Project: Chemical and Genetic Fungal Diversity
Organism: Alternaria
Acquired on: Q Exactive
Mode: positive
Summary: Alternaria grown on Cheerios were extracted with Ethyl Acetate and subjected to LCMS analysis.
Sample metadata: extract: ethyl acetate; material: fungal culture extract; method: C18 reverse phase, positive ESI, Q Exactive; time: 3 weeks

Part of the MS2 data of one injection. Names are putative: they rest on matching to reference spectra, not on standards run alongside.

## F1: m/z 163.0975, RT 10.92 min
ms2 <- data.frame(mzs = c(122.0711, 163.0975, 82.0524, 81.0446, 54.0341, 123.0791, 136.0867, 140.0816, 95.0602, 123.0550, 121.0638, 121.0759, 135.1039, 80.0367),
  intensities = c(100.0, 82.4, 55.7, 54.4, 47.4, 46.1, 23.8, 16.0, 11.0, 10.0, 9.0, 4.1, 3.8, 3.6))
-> The ion is C8H11N4+.
Annotated peaks: 163.0975 = precursor; 136.0867 = C7H10N3+; 123.0791 = C6H9N3+•; 122.0711 = C6H8N3+; 121.0759 = C7H9N2+; 95.0602 = C5H7N2+; 81.0446 = C4H5N2+; 54.0341 = C3H4N+

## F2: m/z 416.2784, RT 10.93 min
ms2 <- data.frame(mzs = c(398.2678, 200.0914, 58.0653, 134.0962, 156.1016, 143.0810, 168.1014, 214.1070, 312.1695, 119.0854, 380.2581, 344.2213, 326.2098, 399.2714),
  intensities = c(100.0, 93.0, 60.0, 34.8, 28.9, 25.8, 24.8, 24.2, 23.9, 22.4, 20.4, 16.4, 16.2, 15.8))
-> Ion C25H38NO4+, likely [M+H]+ of C25H37NO4; structure open.
Possible structures for C25H37NO4 [M+H]+ (probability): CC1CC(C)C2C(C=CC(C3(C)OC3C)C2C(=O)C2=C(O)C(C(C)C)N(C)C2=O)C1: 0.27; other: 0.73
Annotated peaks: 398.2678 = C25H36NO3+; 380.2581 = C25H34NO2+; 344.2213 = C21H30NO3+; 326.2098 = C21H28NO2+; 214.1070 = C10H16NO4+; 200.0914 = C9H14NO4+; 168.1014 = C9H14NO2+; 156.1016 = C8H14NO2+; 134.0962 = C9H12N+; 119.0854 = C9H11+; 58.0653 = C3H8N+

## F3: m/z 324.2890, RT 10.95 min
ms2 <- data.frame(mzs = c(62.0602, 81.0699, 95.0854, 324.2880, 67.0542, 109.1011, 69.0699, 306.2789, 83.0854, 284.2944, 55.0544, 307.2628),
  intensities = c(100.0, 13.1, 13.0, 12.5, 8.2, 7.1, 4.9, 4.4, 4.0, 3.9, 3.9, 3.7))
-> The ion is C20H38NO2+. Likely class: Organonitrogen compounds.
Annotated peaks: 324.2880 = precursor; 306.2789 = C20H36NO+; 109.1011 = C8H13+; 95.0854 = C7H11+; 81.0699 = C6H9+; 69.0699 = C5H9+; 67.0542 = C5H7+; 62.0602 = C2H8NO+

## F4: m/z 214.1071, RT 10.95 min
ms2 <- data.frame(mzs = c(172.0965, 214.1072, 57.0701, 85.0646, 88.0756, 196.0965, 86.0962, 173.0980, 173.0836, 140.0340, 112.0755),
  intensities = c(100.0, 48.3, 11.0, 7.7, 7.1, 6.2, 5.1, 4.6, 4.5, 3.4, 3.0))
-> The ion is C10H16NO4+. Possibly formed in the source.
Annotated peaks: 214.1072 = precursor; 196.0965 = C10H14NO3+; 172.0965 = C8H14NO3+; 88.0756 = C4H10NO+; 86.0962 = C5H12N+; 85.0646 = C5H9O+; 57.0701 = C4H9+

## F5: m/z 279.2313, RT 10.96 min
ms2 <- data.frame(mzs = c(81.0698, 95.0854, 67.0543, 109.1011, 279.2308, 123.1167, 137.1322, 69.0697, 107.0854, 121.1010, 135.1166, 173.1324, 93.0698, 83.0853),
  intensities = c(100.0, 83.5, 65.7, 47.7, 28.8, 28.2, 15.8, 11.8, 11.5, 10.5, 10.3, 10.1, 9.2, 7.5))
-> The ion is C18H31O2+. Likely class: Fatty Acyls.
Annotated peaks: 279.2308 = precursor; 137.1322 = C10H17+; 135.1166 = C10H15+; 123.1167 = C9H15+; 109.1011 = C8H13+; 107.0854 = C8H11+; 95.0854 = C7H11+; 93.0698 = C7H9+; 83.0853 = C6H11+; 81.0698 = C6H9+; 69.0697 = C5H9+; 67.0543 = C5H7+

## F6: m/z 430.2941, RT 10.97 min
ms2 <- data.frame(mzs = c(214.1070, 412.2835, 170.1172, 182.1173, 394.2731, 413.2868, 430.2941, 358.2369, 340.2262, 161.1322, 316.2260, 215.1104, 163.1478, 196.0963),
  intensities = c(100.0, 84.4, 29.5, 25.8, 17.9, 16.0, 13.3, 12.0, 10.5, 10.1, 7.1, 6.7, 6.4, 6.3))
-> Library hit: CCC(C)c1c(O)c(C(=O)C2C3C(C)CC(C)CC3C=CC2C2(C)OC2C)c(O)n1C; C26H39NO4; [M+H]+. Regioisomers cannot be ruled out by MS2.
Annotated peaks: 430.2941 = precursor; 412.2835 = C26H38NO3+; 394.2731 = C26H36NO2+; 358.2369 = C22H32NO3+; 340.2262 = C22H30NO2+; 316.2260 = C20H30NO2+; 214.1070 = C10H16NO4+; 196.0963 = C10H14NO3+; 182.1173 = C10H16NO2+; 170.1172 = C9H16NO2+; 163.1478 = C12H19+; 161.1322 = C12H17+

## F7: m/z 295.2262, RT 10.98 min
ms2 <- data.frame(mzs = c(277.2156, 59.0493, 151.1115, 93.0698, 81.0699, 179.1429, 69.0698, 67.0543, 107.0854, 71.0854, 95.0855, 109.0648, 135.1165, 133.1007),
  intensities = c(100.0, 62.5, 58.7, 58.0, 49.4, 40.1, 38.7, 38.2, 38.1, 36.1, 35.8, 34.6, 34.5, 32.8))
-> Ion C18H31O3+, likely [M+H]+ of C18H30O3; structure open.
Annotated peaks: 277.2156 = C18H29O2+; 179.1429 = C12H19O+; 151.1115 = C10H15O+; 135.1165 = C10H15+; 133.1007 = C10H13+; 109.0648 = C7H9O+; 107.0854 = C8H11+; 95.0855 = C7H11+; 93.0698 = C7H9+; 81.0699 = C6H9+; 71.0854 = C5H11+; 69.0698 = C5H9+; 67.0543 = C5H7+; 59.0493 = C3H7O+

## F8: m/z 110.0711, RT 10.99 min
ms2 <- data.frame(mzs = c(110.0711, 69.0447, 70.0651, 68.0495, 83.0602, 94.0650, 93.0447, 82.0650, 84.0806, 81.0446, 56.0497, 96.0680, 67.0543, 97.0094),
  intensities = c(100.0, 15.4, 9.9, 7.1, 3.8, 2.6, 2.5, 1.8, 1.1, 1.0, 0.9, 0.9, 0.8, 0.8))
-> The ion is C5H8N3+.
Annotated peaks: 110.0711 = precursor; 93.0447 = C5H5N2+; 83.0602 = C4H7N2+; 81.0446 = C4H5N2+; 70.0651 = C4H8N+; 69.0447 = C3H5N2+; 68.0495 = C4H6N+; 56.0497 = C3H6N+
